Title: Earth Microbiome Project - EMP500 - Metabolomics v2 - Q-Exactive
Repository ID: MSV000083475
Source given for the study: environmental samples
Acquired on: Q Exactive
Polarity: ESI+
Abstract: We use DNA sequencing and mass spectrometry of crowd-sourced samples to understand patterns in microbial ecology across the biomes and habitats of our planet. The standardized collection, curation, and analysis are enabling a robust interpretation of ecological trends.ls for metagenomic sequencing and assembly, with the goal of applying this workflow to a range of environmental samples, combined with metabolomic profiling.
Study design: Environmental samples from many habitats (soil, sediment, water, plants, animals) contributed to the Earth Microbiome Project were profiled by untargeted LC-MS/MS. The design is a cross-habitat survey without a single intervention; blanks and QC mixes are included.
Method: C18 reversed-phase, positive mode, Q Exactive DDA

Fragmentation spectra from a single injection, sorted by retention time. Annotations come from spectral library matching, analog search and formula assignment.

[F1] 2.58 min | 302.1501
70.065[237]
86.096[140]
102.091[70]
114.055[244]
116.071[222]
130.065[141]
132.081[189] <C9H10N+>
143.118[221]
144.081[156] <C10H10N+>
149.059[88]
150.064[100]
159.091[999] <C10H11N2+>
170.061[300] <C11H8NO+>
170.073[56]
171.075[59]
257.125[59]
285.123[467] <C16H17N2O3+>
Call: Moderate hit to trp-pro, NC(Cc1c[nH]c2ccccc12)C(=O)N1CCCC1C(=O)O; C16H19N3O3 as [M+H]+. The formula is firmer than the structure.

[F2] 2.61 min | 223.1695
55.055[34]
67.055[104] <C5H7+>
69.070[35]
71.049[43] <C4H7O+>
79.054[32]
81.070[421] <C6H9+>
93.070[82] <C7H9+>
95.086[999] <C7H11+>
98.060[32]
99.080[37]
107.085[456] <C8H11+>
109.101[330] <C8H13+>
112.075[43]
121.101[140] <C9H13+>
123.117[252] <C9H15+>
125.113[33]
135.117[49] <C10H15+>
138.091[240]
161.133[57] <C12H17+>
163.148[311] <C12H19+>
177.164[79] <C13H21+>
187.149[74] <C14H19+>
205.158[138] <C14H21O+>
223.169[375] <C14H23O2+ (precursor)>
Call: Ion formula C14H23O2+; adduct and structure open.

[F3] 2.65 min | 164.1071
53.056[22]
69.034[95] <C4H5O+>
69.092[24]
72.937[51]
79.054[194] <C6H7+>
84.044[41] <C4H6NO+>
86.060[423] <C4H8NO+>
93.070[27] <C7H9+>
96.081[59] <C6H10N+>
98.060[41] <C5H8NO+>
100.025[28]
113.964[158]
130.065[27] <C9H8N+>
131.974[85]
136.112[107] <C9H14N+>
164.107[999] <C10H14NO+ (precursor)>
Call: Ion formula C10H14NO+; adduct and structure open.

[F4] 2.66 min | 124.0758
55.935[284]
56.050[105] <C3H6N+>
60.958[84]
62.941[104]
64.928[110]
67.055[108] <C5H7+>
68.050[160] <C4H6N+>
69.034[728] <C4H5O+>
72.937[111]
79.054[164] <C6H7+>
81.070[242] <C6H9+>
83.061[113]
91.977[73]
94.065[112] <C6H8N+>
96.081[999] <C6H10N+>
97.008[277]
124.076[942] <C7H10NO+ (precursor)>
Call: Ion formula C7H10NO+; adduct and structure open.

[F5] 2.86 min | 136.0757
51.068[38]
54.082[35]
55.935[46]
91.054[242] <C7H7+>
93.070[104] <C7H9+>
104.046[44]
108.081[329] <C7H10N+>
119.049[57] <C8H7O+>
136.076[999] <C8H10NO+ (precursor)>
Call: Ion formula C8H10NO+; adduct and structure open.

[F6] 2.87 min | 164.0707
72.937[44]
79.054[38]
86.060[65]
108.081[32]
113.964[72]
131.974[58]
136.076[999] <C8H10NO+>
164.070[287] <C9H10NO2+ (precursor)>
Call: Ion formula C9H10NO2+; adduct and structure open.
Possible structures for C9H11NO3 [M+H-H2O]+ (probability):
- Tyrosine, NC(Cc1ccc(O)cc1)C(=O)O (0.15)
- 2-(2-imino-6-oxocyclohexylidene)propanoic acid, CC(C(=O)O)=C1C(=N)CCCC1=O (0.05)
- CC(=O)c1c(CO)cnc(C)c1O (0.04)
- 3-Hydroxyphenylalanine, NC(Cc1cccc(O)c1)C(=O)O (0.03)
- not listed (0.73)

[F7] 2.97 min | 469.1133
123.044[630] <C7H7O2+>
127.039[999] <C6H7O3+>
135.044[146] <C8H7O2+>
139.039[33]
163.039[513] <C9H7O3+>
167.034[99] <C8H7O4+>
187.039[50] <C11H7O3+>
191.034[56] <C10H7O4+>
229.049[36]
231.065[154] <C13H11O4+>
243.065[70] <C14H11O4+>
247.060[36]
257.044[32]
271.060[232] <C15H11O5+>
273.075[43] <C15H13O5+>
285.075[39]
289.070[186] <C15H13O6+>
299.055[453] <C16H11O6+>
299.090[33]
311.055[116] <C17H11O6+>
329.065[41] <C17H13O7+>
341.066[50] <C18H13O7+>
Call: Ion C24H21O10+, likely [M+H]+ of C24H20O10; structure open. Likely class: Flavonoids.

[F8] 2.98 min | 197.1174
91.054[35] <C7H7+>
93.070[106] <C7H9+>
105.070[64] <C8H9+>
107.085[430] <C8H11+>
121.065[54] <C8H9O+>
133.101[346] <C10H13+>
135.117[525] <C10H15+>
137.096[45] <C9H13O+>
151.111[41] <C10H15O+>
161.096[346] <C11H13O+>
174.099[33]
179.107[999] <C11H15O2+>
197.117[746] <C11H17O3+ (precursor)>
Call: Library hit: Loliolide; C11H16O3; [M+H]+; C1(=O)C=C2C(C)(C)CC(O)CC2(C)O1.

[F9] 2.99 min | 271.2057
68.997[53]
95.085[153] <C7H11+>
109.101[51] <C8H13+>
119.085[73] <C9H11+>
121.101[65] <C9H13+>
131.085[57] <C10H11+>
145.101[98] <C11H13+>
147.116[68] <C11H15+>
157.101[52] <C12H13+>
159.117[63] <C12H15+>
171.116[76] <C13H15+>
175.112[69] <C12H15O+>
183.043[55]
197.059[72]
197.133[80] <C15H17+>
201.055[190]
203.070[103]
211.148[71] <C16H19+>
213.163[120] <C16H21+>
215.143[62] <C15H19O+>
225.055[52]
225.163[77] <C17H21+>
229.051[210]
243.065[84]
243.211[91] <C18H27+>
253.049[56]
253.195[401] <C19H25+>
271.205[999] <C19H27O+ (precursor)>
Call: Ion formula C19H27O+; adduct and structure open.

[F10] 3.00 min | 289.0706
111.044[188] <C6H7O2+>
123.044[375] <C7H7O2+>
127.039[520] <C6H7O3+>
135.044[999] <C8H7O2+>
139.039[389] <C7H7O3+>
149.023[60] <C8H5O3+>
151.039[208] <C8H7O3+>
163.039[340] <C9H7O3+>
231.066[54]
243.066[51] <C14H11O4+>
259.061[76] <C14H11O5+>
261.076[91] <C14H13O5+>
271.061[111] <C15H11O5+>
289.069[143] <C15H13O6+ (precursor)>
Call: Ion formula C15H13O6+; adduct and structure open. May be an in-source fragment of F7.

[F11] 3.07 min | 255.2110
58.027[39]
81.070[78] <C6H9+>
107.086[63] <C8H11+>
145.101[86] <C11H13+>
159.117[129] <C12H15+>
161.132[73] <C12H17+>
173.132[135] <C13H17+>
183.024[56]
199.148[66] <C15H19+>
255.210[999] <C19H27+ (precursor)>
Call: Ion formula C19H27+; adduct and structure open. Likely class: Steroids and steroid derivatives.

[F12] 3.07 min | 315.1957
81.070[140] <C6H9+>
93.070[114] <C7H9+>
95.086[163] <C7H11+>
107.086[111] <C8H11+>
143.086[114] <C11H11+>
145.101[160] <C11H13+>
147.117[158] <C11H15+>
155.085[128] <C12H11+>
157.102[126] <C12H13+>
159.117[180] <C12H15+>
171.117[164] <C13H15+>
185.133[151] <C14H17+>
195.117[112] <C15H15+>
199.149[129] <C15H19+>
209.132[210] <C16H17+>
211.149[361] <C16H19+>
223.149[198] <C17H19+>
239.180[120] <C18H23+>
241.194[135] <C18H25+>
251.180[664] <C19H23+>
253.194[128] <C19H25+>
269.190[999] <C19H25O+>
279.212[325]
285.186[112]
287.201[175] <C19H27O2+>
297.185[291] <C20H25O2+>
297.221[542]
315.195[801] <C20H27O3+ (precursor)>
Call: Ion formula C20H27O3+; adduct and structure open.

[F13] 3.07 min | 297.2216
55.076[52]
85.065[237] <C5H9O+>
95.085[125] <C7H11+>
109.102[78] <C8H13+>
129.069[64] <C10H9+>
143.086[119] <C11H11+>
145.101[127] <C11H13+>
147.117[125] <C11H15+>
157.100[127] <C12H13+>
159.117[111] <C12H15+>
171.117[143] <C13H15+>
173.133[71] <C13H17+>
201.127[93] <C14H17O+>
209.133[135] <C16H17+>
213.126[75]
215.142[141] <C15H19O+>
223.149[135] <C17H19+>
227.179[94] <C17H23+>
241.156[84]
251.180[289] <C19H23+>
253.195[111] <C19H25+>
279.210[397] <C21H27+>
297.221[999] <C21H29O+ (precursor)>
Call: Ion formula C21H29O+; adduct and structure open.

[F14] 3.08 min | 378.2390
72.081[436] <C4H10N+>
86.097[999] <C5H12N+>
120.081[110] <C8H10N+>
166.086[69] <C9H12NO2+>
185.165[689] <C10H21N2O+>
213.160[287] <C11H21N2O2+>
219.149[39]
265.154[42] <C14H21N2O3+>
Call: Ion C20H32N3O4+, likely [M+H]+ of C20H31N3O4; structure open.
Possible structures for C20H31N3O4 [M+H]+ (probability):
- Ile-Val-Phe, CCC(C)C(N)C(=O)NC(C(=O)NC(Cc1ccccc1)C(=O)O)C(C)C (0.44)
- Leu-Val-Phe, CC(C)CC(N)C(=O)NC(C(=O)NC(Cc1ccccc1)C(=O)O)C(C)C (0.04)
- Val-Ile-Phe, CCC(C)C(NC(=O)C(N)C(C)C)C(=O)NC(Cc1ccccc1)C(=O)O (0.03)
- not listed (0.49)

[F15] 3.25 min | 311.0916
74.089[51]
93.070[58] <C7H9+>
107.049[120] <C7H7O+>
154.882[58]
211.074[80] <C14H11O2+>
219.079[62]
247.075[999] <C17H11O2+>
265.086[168] <C17H13O3+>
311.091[904] <C18H15O5+ (precursor)>
Call: Ion formula C18H15O5+; adduct and structure open.

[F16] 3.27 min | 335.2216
81.070[62] <C6H9+>
91.054[85] <C7H7+>
92.903[64]
93.070[74] <C7H9+>
95.086[127] <C7H11+>
105.070[109] <C8H9+>
107.085[90] <C8H11+>
145.101[94] <C11H13+>
147.117[95] <C11H15+>
159.116[145] <C12H15+>
161.132[133] <C12H17+>
171.117[83] <C13H15+>
173.132[103] <C13H17+>
197.133[185]
207.138[120] <C13H19O2+>
213.164[96] <C16H21+>
215.179[90] <C16H23+>
253.195[799] <C19H25+>
257.153[110] <C17H21O2+>
261.184[179] <C17H25O2+>
271.206[999] <C19H27O+>
282.120[177]
289.220[152]
299.200[529] <C20H27O2+>
317.211[246] <C20H29O3+>
317.933[69]
335.223[307] <C20H31O4+ (precursor)>
Call: Ion formula C20H31O4+; adduct and structure open.

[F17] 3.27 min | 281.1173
107.049[930] <C7H7O+>
133.065[261] <C9H9O+>
145.065[167] <C10H9O+>
159.080[56] <C11H11O+>
161.060[236] <C10H9O2+>
187.075[338] <C12H11O2+>
235.111[42] <C17H15O+>
239.106[111] <C16H15O2+>
245.096[29]
263.107[363] <C18H15O2+>
281.117[999] <C18H17O3+ (precursor)>
Call: Ion formula C18H17O3+; adduct and structure open.

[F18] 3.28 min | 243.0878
150.035[6]
170.071[7]
172.087[199] <C10H10N3+>
174.102[16]
198.066[23] <C11H8N3O+>
200.081[25] <C11H10N3O+>
202.194[6]
216.077[157] <C11H10N3O2+>
218.093[14]
243.088[999] <C12H11N4O2+ (precursor)>
Call: C12H10N4O2, seen as [M+H]+; assigned to lumichrome, Cc1cc2nc3[nH]c(=O)[nH]c(=O)c3nc2cc1C.
Possible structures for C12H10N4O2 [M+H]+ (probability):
- lumichrome, Cc1cc2nc3[nH]c(=O)[nH]c(=O)c3nc2cc1C (0.95)
- not listed (0.05)

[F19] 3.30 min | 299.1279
54.926[38]
68.998[82]
79.054[62]
93.070[68]
95.086[64]
105.070[62]
107.049[705] <C7H7O+>
110.114[46]
119.086[48]
133.065[320] <C9H9O+>
143.085[59]
145.065[180] <C10H9O+>
159.117[74]
161.060[208] <C10H9O2+>
179.070[71] <C10H11O3+>
185.132[58]
187.075[340] <C12H11O2+>
197.133[65]
205.087[81]
231.065[151]
235.110[115]
239.106[83] <C16H15O2+>
253.195[170]
263.106[819] <C18H15O2+>
271.059[91]
281.117[999] <C18H17O3+>
281.225[80]
299.127[65] <C18H19O4+ (precursor)>
Call: Level 3: C18H18O4 | [M+H]+ | Enterolactone or isomer | O=C1OCC(Cc2cccc(O)c2)C1Cc1cccc(O)c1

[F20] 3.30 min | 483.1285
123.044[35]
127.039[36]
137.060[999] <C8H9O2+>
149.060[109] <C9H9O2+>
163.039[31]
177.055[900] <C10H9O3+>
285.076[111] <C16H13O5+>
299.055[76] <C16H11O6+>
303.087[65] <C16H15O6+>
341.066[40] <C18H13O7+>
Call: Ion C25H23O10+, likely [M+H]+ of C25H22O10; structure open.

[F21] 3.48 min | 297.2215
74.060[112]
81.070[58] <C6H9+>
85.065[101] <C5H9O+>
93.070[78] <C7H9+>
95.086[93] <C7H11+>
133.101[91] <C10H13+>
145.059[59]
147.117[112] <C11H15+>
157.101[112] <C12H13+>
159.116[81] <C12H15+>
171.117[101] <C13H15+>
175.112[68] <C12H15O+>
183.857[68]
197.132[83] <C15H17+>
211.147[79]
215.143[85] <C15H19O+>
223.149[106] <C17H19+>
279.211[320] <C21H27+>
297.222[999] <C21H29O+ (precursor)>
Call: Ion formula C21H29O+; adduct and structure open. Likely class: Steroids and steroid derivatives.
Possible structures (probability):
- 7-Dehydropregnenolone, CC(=O)C1CCC2C3=CC=C4CC(O)CCC4(C)C3CCC12C as [M+H-H2O]+ (0.29)
- CC(=O)C1CCC2C3=CC=C4CCCCC4(C)C3=CCC12C as [M+H]+ (0.10)
- not listed (0.61)

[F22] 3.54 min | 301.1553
124.076[106] <C7H10NO+>
130.065[39]
131.069[40]
135.068[55]
136.075[36]
148.076[999] <C9H10NO+>
149.083[43]
231.149[46] <C14H19N2O+>
255.113[139] <C15H15N2O2+>
259.144[48] <C15H19N2O2+>
273.159[113] <C16H21N2O2+>
301.155[117] <C17H21N2O3+ (precursor)>
Call: Ion formula C17H21N2O3+; adduct and structure open.
